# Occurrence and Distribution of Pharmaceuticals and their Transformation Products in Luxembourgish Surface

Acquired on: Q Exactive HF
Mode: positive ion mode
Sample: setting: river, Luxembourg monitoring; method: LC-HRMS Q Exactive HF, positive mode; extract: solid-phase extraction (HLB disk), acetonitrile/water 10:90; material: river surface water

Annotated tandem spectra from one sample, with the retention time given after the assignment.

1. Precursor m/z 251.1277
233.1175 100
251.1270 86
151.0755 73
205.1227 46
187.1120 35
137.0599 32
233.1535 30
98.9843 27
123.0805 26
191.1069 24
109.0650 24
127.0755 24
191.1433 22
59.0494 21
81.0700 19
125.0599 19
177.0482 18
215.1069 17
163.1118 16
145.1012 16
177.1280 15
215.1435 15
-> Ion C14H19O4+, likely [M+H]+ of C14H18O4; structure open. Estimated probability 0.84. Eluted at 14.1 min.
Peaks: m/z 59.0494 C3H7O+ | m/z 81.0700 C6H9+ | m/z 109.0650 C7H9O+ | m/z 123.0805 C8H11O+ | m/z 125.0599 C7H9O2+ | m/z 127.0755 C7H11O2+ | m/z 137.0599 C8H9O2+ | m/z 145.1012 C11H13+ | m/z 151.0755 C9H11O2+ | m/z 163.1118 C11H15O+ loss of C3H4O3 | m/z 177.1280 C12H17O+ loss of C2H2O3 | m/z 187.1120 C13H15O+ loss of CH2O2 + H2O | m/z 191.1069 C12H15O2+ loss of C2H4O2 | m/z 205.1227 C13H17O2+ loss of CH2O2 | m/z 215.1069 C14H15O2+ loss of 2 H2O | m/z 233.1175 C14H17O3+ loss of H2O | m/z 251.1270 precursor

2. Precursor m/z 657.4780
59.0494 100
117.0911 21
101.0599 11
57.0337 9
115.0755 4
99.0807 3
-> Best structure, with high confidence: PPG (11), CC(O)COC(C)COC(C)COC(C)COC(C)COC(C)COC(C)COC(C)COC(C)COC(C)COC(C)CO (C33H68O12, [M+H]+). Class: Organooxygen compounds. Estimated probability 0.92. Eluted at 18.8 min.
Structure candidates for C33H68O12 [M+H]+, most likely first: 0.92 PPG (11), CC(O)COC(C)COC(C)COC(C)COC(C)COC(C)COC(C)COC(C)COC(C)COC(C)COC(C)CO | 0.08 something else
Peaks: m/z 57.0337 C3H5O+ | m/z 59.0494 C3H7O+ | m/z 101.0599 C5H9O2+ | m/z 117.0911 C6H13O2+

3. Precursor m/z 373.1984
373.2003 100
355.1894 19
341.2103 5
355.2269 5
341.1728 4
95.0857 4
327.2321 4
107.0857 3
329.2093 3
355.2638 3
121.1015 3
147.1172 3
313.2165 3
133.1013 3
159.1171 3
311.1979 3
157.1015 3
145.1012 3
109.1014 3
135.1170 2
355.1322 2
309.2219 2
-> Ion C20H30NaO5+, likely [M+Na]+ of C20H30O5; structure open. Estimated probability 0.95. Eluted at 18.3 min.
Peaks: m/z 95.0857 C7H11+ | m/z 107.0857 C8H11+ | m/z 109.1014 C8H13+ | m/z 121.1015 C9H13+ | m/z 133.1013 C10H13+ | m/z 135.1170 C10H15+ | m/z 145.1012 C11H13+ | m/z 147.1172 C11H15+ | m/z 157.1015 C12H13+ | m/z 159.1171 C12H15+ | m/z 311.1979 C19H28NaO2+ loss of CH2O3 | m/z 329.2093 C19H30NaO3+ loss of CO2 | m/z 341.1728 C19H26NaO4+ loss of CH4O | m/z 355.1894 C20H28NaO4+ loss of H2O | m/z 373.2003 precursor

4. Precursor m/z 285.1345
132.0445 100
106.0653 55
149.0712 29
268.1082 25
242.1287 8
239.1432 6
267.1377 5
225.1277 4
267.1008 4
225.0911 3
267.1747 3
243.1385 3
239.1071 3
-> Tentative composition C15H17N4O2+. Estimated probability 0.68. Eluted at 13.9 min.
Structure candidates for C15H16N4O2 [M+H]+, most likely first: 0.34 NC(=O)Nc1ccc(Cc2ccc(NC(N)=O)cc2)cc1 | 0.66 something else
Peaks: m/z 106.0653 C7H8N+ | m/z 132.0445 C8H6NO+ | m/z 149.0712 C8H9N2O+ | m/z 242.1287 C14H16N3O+ loss of HNCO | m/z 268.1082 C15H14N3O2+ loss of NH3

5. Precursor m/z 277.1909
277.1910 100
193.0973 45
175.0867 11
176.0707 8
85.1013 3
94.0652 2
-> Ion C16H25N2O2+, likely [M+H]+ of C16H24N2O2; structure open. Estimated probability 0.98. Eluted at 13.3 min.
Peaks: m/z 85.1013 C6H13+ | m/z 94.0652 C6H8N+ | m/z 175.0867 C10H11N2O+ | m/z 176.0707 C10H10NO2+ | m/z 193.0973 C10H13N2O2+ loss of C6H12 | m/z 277.1910 precursor

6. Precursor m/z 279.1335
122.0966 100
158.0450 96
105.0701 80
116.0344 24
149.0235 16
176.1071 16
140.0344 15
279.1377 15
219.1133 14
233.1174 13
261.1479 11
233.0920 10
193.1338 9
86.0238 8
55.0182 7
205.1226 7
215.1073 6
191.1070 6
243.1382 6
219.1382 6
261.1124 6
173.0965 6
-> Best formula C14H18N2O4 as [M+H]+; not identified further. Eluted at 13.4 min.
Peaks: m/z 55.0182 C3H3O+ | m/z 86.0238 C3H4NO2+ | m/z 105.0701 C8H9+ | m/z 116.0344 C4H6NO3+ | m/z 122.0966 C8H12N+ | m/z 140.0344 C6H6NO3+ | m/z 149.0235 C8H5O3+ | m/z 158.0450 C6H8NO4+ | m/z 173.0965 C12H13O+ | m/z 176.1071 C11H14NO+ | m/z 191.1070 C12H15O2+ loss of C2H4N2O2 | m/z 193.1338 C11H17N2O+ loss of C3H2O3 | m/z 205.1226 C13H17O2+ loss of CH2N2O2 | m/z 219.1133 C12H15N2O2+ loss of C2H4O2 | m/z 233.0920 C12H13N2O3+ loss of C2H6O | m/z 279.1377 precursor

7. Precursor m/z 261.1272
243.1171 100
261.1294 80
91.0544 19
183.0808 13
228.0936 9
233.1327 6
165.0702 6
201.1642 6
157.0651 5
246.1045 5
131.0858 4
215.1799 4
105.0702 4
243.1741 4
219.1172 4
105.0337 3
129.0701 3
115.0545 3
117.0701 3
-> Ion formula C19H17O+; adduct and structure open. Estimated probability 0.99. Eluted at 18.4 min.
Peaks: m/z 91.0544 C7H7+ | m/z 131.0858 C10H11+ | m/z 157.0651 C11H9O+ | m/z 165.0702 C13H9+ loss of C6H8O | m/z 183.0808 C13H11O+ loss of C6H6 | m/z 233.1327 C18H17+ loss of CO | m/z 243.1171 C19H15+ loss of H2O | m/z 261.1294 precursor

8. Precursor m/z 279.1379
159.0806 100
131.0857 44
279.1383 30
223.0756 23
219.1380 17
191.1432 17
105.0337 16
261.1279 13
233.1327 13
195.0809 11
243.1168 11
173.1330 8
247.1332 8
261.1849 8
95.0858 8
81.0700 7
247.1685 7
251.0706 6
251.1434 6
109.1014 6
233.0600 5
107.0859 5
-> Ion formula C19H19O2+; adduct and structure open. Estimated probability 1.00. Eluted at 18.5 min.
Peaks: m/z 81.0700 C6H9+ | m/z 95.0858 C7H11+ | m/z 105.0337 C7H5O+ | m/z 107.0859 C8H11+ | m/z 109.1014 C8H13+ | m/z 131.0857 C10H11+ | m/z 159.0806 C11H11O+ | m/z 195.0809 C14H11O+ loss of C5H8O | m/z 223.0756 C15H11O2+ loss of C4H8 | m/z 233.1327 C18H17+ loss of CH2O2 | m/z 243.1168 C19H15+ loss of 2 H2O | m/z 251.1434 C18H19O+ loss of CO | m/z 261.1279 C19H17O+ loss of H2O | m/z 279.1383 precursor

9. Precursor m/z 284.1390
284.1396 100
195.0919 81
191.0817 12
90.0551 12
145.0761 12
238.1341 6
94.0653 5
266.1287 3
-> Ion C16H18N3O2+, likely [M+H]+ of C16H17N3O2; structure open. Class: Carboxylic acids and derivatives. Estimated probability 0.97. Eluted at 13.3 min.
Structure candidates for C16H17N3O2 [M+H]+, most likely first: 0.20 CC(N=C(Nc1ccccc1)Nc1ccccc1)C(=O)O (in silico) | 0.80 something else
Peaks: m/z 90.0551 C3H8NO2+ | m/z 94.0653 C6H8N+ | m/z 145.0761 C9H9N2+ | m/z 191.0817 C10H11N2O2+ loss of C6H7N | m/z 195.0919 C13H11N2+ loss of C3H7NO2 | m/z 238.1341 C15H16N3+ loss of CH2O2 | m/z 284.1396 precursor

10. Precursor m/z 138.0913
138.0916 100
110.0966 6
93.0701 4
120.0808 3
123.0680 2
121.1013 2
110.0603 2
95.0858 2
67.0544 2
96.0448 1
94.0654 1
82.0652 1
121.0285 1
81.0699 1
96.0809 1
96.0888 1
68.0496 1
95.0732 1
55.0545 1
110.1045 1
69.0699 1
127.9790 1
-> Ion formula C8H12NO+; adduct and structure open. Estimated probability 1.00. Eluted at 13.4 min.
Peaks: m/z 55.0545 C4H7+ loss of C4H5NO | m/z 67.0544 C5H7+ loss of C3H5NO | m/z 68.0496 C4H6N+ loss of C4H6O | m/z 69.0699 C5H9+ loss of C3H3NO | m/z 81.0699 C6H9+ loss of C2H3NO | m/z 82.0652 C5H8N+ loss of C3H4O | m/z 93.0701 C7H9+ loss of CH3NO | m/z 94.0654 C6H8N+ loss of C2H4O | m/z 95.0858 C7H11+ loss of HNCO | m/z 96.0448 C5H6NO+ loss of C3H6 | m/z 96.0809 C6H10N+ loss of C2H2O | m/z 110.0603 C6H8NO+ loss of C2H4 | m/z 110.0966 C7H12N+ loss of CO | m/z 120.0808 C8H10N+ loss of H2O | m/z 123.0680 C7H9NO+• | m/z 138.0916 precursor

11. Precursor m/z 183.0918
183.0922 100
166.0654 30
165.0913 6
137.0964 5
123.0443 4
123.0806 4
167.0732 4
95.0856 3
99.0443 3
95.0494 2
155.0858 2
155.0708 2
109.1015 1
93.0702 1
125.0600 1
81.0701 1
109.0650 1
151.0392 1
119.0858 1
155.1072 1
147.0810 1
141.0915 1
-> Ion C12H11N2+, likely [M+H]+ of C12H10N2; structure open. Estimated probability 0.98. Eluted at 12.5 min.
Peaks: m/z 166.0654 C12H8N+ loss of NH3 | m/z 167.0732 C12H9N+• | m/z 183.0922 precursor

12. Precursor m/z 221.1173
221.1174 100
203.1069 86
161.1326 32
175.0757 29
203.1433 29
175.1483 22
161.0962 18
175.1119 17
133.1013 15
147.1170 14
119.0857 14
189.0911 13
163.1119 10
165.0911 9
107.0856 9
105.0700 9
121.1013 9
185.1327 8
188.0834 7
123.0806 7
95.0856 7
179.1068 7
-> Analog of Terrecyclic Acid (C=C1C(=O)CC2C3CCC(C(=O)O)C12CC3(C)C); mass difference -28.0313, -C2H4. Formula C13H16O3, [M+H]+. Treat the relationship as a lead only. Eluted at 15.7 min.
Peaks: m/z 95.0856 C7H11+ | m/z 105.0700 C8H9+ | m/z 107.0856 C8H11+ | m/z 119.0857 C9H11+ | m/z 121.1013 C9H13+ | m/z 123.0806 C8H11O+ loss of C5H6O2 | m/z 133.1013 C10H13+ loss of C3H4O3 | m/z 147.1170 C11H15+ loss of C2H2O3 | m/z 161.0962 C11H13O+ loss of C2H4O2 | m/z 165.0911 C10H13O2+ loss of C3H4O | m/z 175.0757 C11H11O2+ loss of C2H6O | m/z 175.1119 C12H15O+ loss of CH2O2 | m/z 179.1068 C11H15O2+ loss of C2H2O | m/z 203.1069 C13H15O2+ loss of H2O | m/z 221.1174 precursor

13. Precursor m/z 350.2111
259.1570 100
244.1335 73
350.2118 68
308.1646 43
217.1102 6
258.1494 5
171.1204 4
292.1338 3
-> Ion C23H28NO2+, likely [M+H]+ of C23H27NO2; structure open. Estimated probability 0.73. Eluted at 17.6 min.
Peaks: m/z 244.1335 C15H18NO2+ | m/z 258.1494 C16H20NO2+ loss of C7H8 | m/z 259.1570 C16H21NO2+• | m/z 308.1646 C20H22NO2+ loss of C3H6 | m/z 350.2118 precursor

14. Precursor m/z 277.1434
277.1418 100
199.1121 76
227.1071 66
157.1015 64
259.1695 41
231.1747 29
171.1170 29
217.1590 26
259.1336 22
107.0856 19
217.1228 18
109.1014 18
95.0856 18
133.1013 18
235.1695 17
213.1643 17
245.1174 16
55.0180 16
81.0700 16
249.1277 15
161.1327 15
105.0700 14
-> Ion formula C16H21O4+; adduct and structure open. Estimated probability 0.98. Eluted at 17.6 min.
Peaks: m/z 55.0180 C3H3O+ | m/z 81.0700 C6H9+ | m/z 95.0856 C7H11+ | m/z 105.0700 C8H9+ | m/z 107.0856 C8H11+ | m/z 109.1014 C8H13+ | m/z 133.1013 C10H13+ | m/z 157.1015 C12H13+ | m/z 161.1327 C12H17+ | m/z 171.1170 C13H15+ | m/z 199.1121 C14H15O+ loss of C2H6O3 | m/z 217.1228 C14H17O2+ loss of C2H4O2 | m/z 227.1071 C15H15O2+ loss of CH6O2 | m/z 245.1174 C15H17O3+ loss of CH4O | m/z 259.1336 C16H19O3+ loss of H2O | m/z 277.1418 precursor

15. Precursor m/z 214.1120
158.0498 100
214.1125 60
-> Ion C8H16N5S+, likely [M+H]+ of C8H15N5S; structure open. Class: Triazines. Estimated probability 0.97. Eluted at 14.9 min.
Structure candidates for C8H15N5S [M+H]+, most likely first: 0.29 CSc1nc(N)nc(NC(C)(C)C)n1 | 0.71 something else

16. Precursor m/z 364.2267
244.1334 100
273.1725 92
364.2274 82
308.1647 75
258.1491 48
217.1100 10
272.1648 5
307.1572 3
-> Ion C24H30NO2+, likely [M+H]+ of C24H29NO2; structure open. Estimated probability 0.76. Eluted at 18.2 min.
Peaks: m/z 217.1100 C13H15NO2+• | m/z 244.1334 C15H18NO2+ | m/z 258.1491 C16H20NO2+ | m/z 272.1648 C17H22NO2+ loss of C7H8 | m/z 273.1725 C17H23NO2+• | m/z 308.1647 C20H22NO2+ loss of C4H8 | m/z 364.2274 precursor

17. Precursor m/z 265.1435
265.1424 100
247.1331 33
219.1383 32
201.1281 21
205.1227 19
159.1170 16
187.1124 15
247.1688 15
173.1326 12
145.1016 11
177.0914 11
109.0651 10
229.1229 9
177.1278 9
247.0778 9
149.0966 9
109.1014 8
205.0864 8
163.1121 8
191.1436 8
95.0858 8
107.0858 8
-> Ion formula C15H21O4+; adduct and structure open. Estimated probability 1.00. Eluted at 15.2 min.
Peaks: m/z 95.0858 C7H11+ | m/z 107.0858 C8H11+ | m/z 109.0651 C7H9O+ | m/z 109.1014 C8H13+ | m/z 145.1016 C11H13+ | m/z 149.0966 C10H13O+ | m/z 159.1170 C12H15+ | m/z 163.1121 C11H15O+ | m/z 173.1326 C13H17+ loss of C2H4O4 | m/z 177.0914 C11H13O2+ loss of C4H8O2 | m/z 177.1278 C12H17O+ loss of C3H4O3 | m/z 187.1124 C13H15O+ loss of C2H6O3 | m/z 191.1436 C13H19O+ loss of C2H2O3 | m/z 201.1281 C14H17O+ loss of CH2O2 + H2O | m/z 205.0864 C12H13O3+ loss of C3H8O | m/z 205.1227 C13H17O2+ loss of C2H4O2 | m/z 219.1383 C14H19O2+ loss of CH2O2 | m/z 229.1229 C15H17O2+ loss of 2 H2O | m/z 247.1331 C15H19O3+ loss of H2O | m/z 265.1424 precursor

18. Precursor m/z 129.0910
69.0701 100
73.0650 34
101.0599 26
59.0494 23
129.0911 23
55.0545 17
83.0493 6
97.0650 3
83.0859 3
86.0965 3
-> Ion C7H13O2+, likely [M+H]+ of C7H12O2; structure open. Estimated probability 0.92. Eluted at 15.6 min.
Peaks: m/z 55.0545 C4H7+ loss of C3H6O2 | m/z 59.0494 C3H7O+ loss of C4H6O | m/z 69.0701 C5H9+ loss of C2H4O2 | m/z 73.0650 C4H9O+ loss of C3H4O | m/z 83.0493 C5H7O+ loss of C2H6O | m/z 101.0599 C5H9O2+ loss of C2H4 | m/z 129.0911 precursor

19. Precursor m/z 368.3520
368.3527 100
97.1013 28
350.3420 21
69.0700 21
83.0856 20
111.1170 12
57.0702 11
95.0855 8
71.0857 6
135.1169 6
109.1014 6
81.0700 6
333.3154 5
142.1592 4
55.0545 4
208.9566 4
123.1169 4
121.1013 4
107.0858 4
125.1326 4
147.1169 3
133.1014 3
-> Ion formula C23H46NO2+; adduct and structure open. Class: Fatty Acyls. Estimated probability 0.99. Eluted at 19.0 min.
Peaks: m/z 55.0545 C4H7+ | m/z 57.0702 C4H9+ | m/z 69.0700 C5H9+ | m/z 71.0857 C5H11+ | m/z 81.0700 C6H9+ | m/z 83.0856 C6H11+ | m/z 95.0855 C7H11+ | m/z 97.1013 C7H13+ | m/z 107.0858 C8H11+ | m/z 109.1014 C8H13+ | m/z 111.1170 C8H15+ | m/z 121.1013 C9H13+ | m/z 123.1169 C9H15+ | m/z 125.1326 C9H17+ | m/z 133.1014 C10H13+ | m/z 135.1169 C10H15+ | m/z 142.1592 C9H20N+ | m/z 147.1169 C11H15+ | m/z 333.3154 C23H41O+ loss of H2O + NH3 | m/z 350.3420 C23H44NO+ loss of H2O | m/z 368.3527 precursor

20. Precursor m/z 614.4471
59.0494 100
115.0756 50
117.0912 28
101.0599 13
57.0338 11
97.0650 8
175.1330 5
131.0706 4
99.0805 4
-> Ion C30H64NO11+, likely [M+NH4]+ of C30H60O11; structure open. Class: Organooxygen compounds. Estimated probability 0.95. Eluted at 18.3 min.
Structure candidates for C30H60O11 [M+NH4]+, most likely first: 0.16 CC(O)COC(C)COC(C)COC(C)COC(C)COC(C)COC(C)COC(C)COC(C)COCC1CO1 (in silico) | 0.06 CC(CO)OCC(C)OCC(C)OCC(C)OCC(C)OCC(C)OCC(C)OCC(C)OCC(C)OCC1CO1 (in silico) | 0.78 something else
Peaks: m/z 57.0338 C3H5O+ | m/z 59.0494 C3H7O+ | m/z 97.0650 C6H9O+ | m/z 101.0599 C5H9O2+ | m/z 115.0756 C6H11O2+ | m/z 117.0912 C6H13O2+ | m/z 131.0706 C6H11O3+ | m/z 175.1330 C9H19O3+

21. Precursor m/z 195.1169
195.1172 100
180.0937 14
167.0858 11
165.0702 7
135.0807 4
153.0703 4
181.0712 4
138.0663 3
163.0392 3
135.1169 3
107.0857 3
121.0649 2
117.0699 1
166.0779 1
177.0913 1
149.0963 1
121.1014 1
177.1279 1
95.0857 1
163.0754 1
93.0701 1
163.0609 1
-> Ion formula C15H15+; adduct and structure open. Estimated probability 0.95. Eluted at 18.8 min.
Peaks: m/z 93.0701 C7H9+ | m/z 95.0857 C7H11+ | m/z 107.0857 C8H11+ loss of C7H4 | m/z 117.0699 C9H9+ loss of C6H6 | m/z 153.0703 C12H9+ loss of C3H6 | m/z 165.0702 C13H9+ loss of C2H6 | m/z 166.0779 C13H10+• | m/z 167.0858 C13H11+ loss of C2H4 | m/z 180.0937 C14H12+• | m/z 195.1172 precursor

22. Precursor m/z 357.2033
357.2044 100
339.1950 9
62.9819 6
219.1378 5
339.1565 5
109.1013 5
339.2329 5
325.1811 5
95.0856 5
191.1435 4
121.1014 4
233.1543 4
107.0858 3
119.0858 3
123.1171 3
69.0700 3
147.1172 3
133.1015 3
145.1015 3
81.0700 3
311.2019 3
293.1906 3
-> Ion C20H30NaO4+, likely [M+Na]+ of C20H30O4; structure open. Estimated probability 0.95. Eluted at 18.5 min.
Peaks: m/z 69.0700 C5H9+ | m/z 81.0700 C6H9+ | m/z 95.0856 C7H11+ | m/z 107.0858 C8H11+ | m/z 109.1013 C8H13+ | m/z 119.0858 C9H11+ | m/z 121.1014 C9H13+ | m/z 123.1171 C9H15+ | m/z 133.1015 C10H13+ | m/z 145.1015 C11H13+ | m/z 147.1172 C11H15+ | m/z 191.1435 C13H19O+ | m/z 219.1378 C14H19O2+ | m/z 233.1543 C15H21O2+ | m/z 339.1950 C20H28NaO3+ loss of H2O | m/z 357.2044 precursor

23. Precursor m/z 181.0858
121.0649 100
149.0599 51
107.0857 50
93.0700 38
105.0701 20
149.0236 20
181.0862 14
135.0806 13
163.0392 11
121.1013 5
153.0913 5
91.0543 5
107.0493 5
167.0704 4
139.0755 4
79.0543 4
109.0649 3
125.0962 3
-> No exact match. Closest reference: Vanylglycol, COc1cc(C(O)CO)ccc1O ([M+H-H2O]+ 167.0703), shifted by +14.0157 (+CH2). That gives C10H13O3+. Treat the relationship as a lead only. Eluted at 17.4 min.
Peaks: m/z 79.0543 C6H7+ | m/z 91.0543 C7H7+ loss of C3H6O3 | m/z 93.0700 C7H9+ loss of C3H4O3 | m/z 105.0701 C8H9+ loss of C2H4O3 | m/z 107.0493 C7H7O+ loss of C3H6O2 | m/z 109.0649 C7H9O+ loss of C3H4O2 | m/z 121.0649 C8H9O+ loss of C2H4O2 | m/z 135.0806 C9H11O+ loss of CH2O2 | m/z 139.0755 C8H11O2+ loss of C2H2O | m/z 149.0599 C9H9O2+ loss of CH4O | m/z 167.0704 C9H11O3+ loss of CH2 | m/z 181.0862 precursor
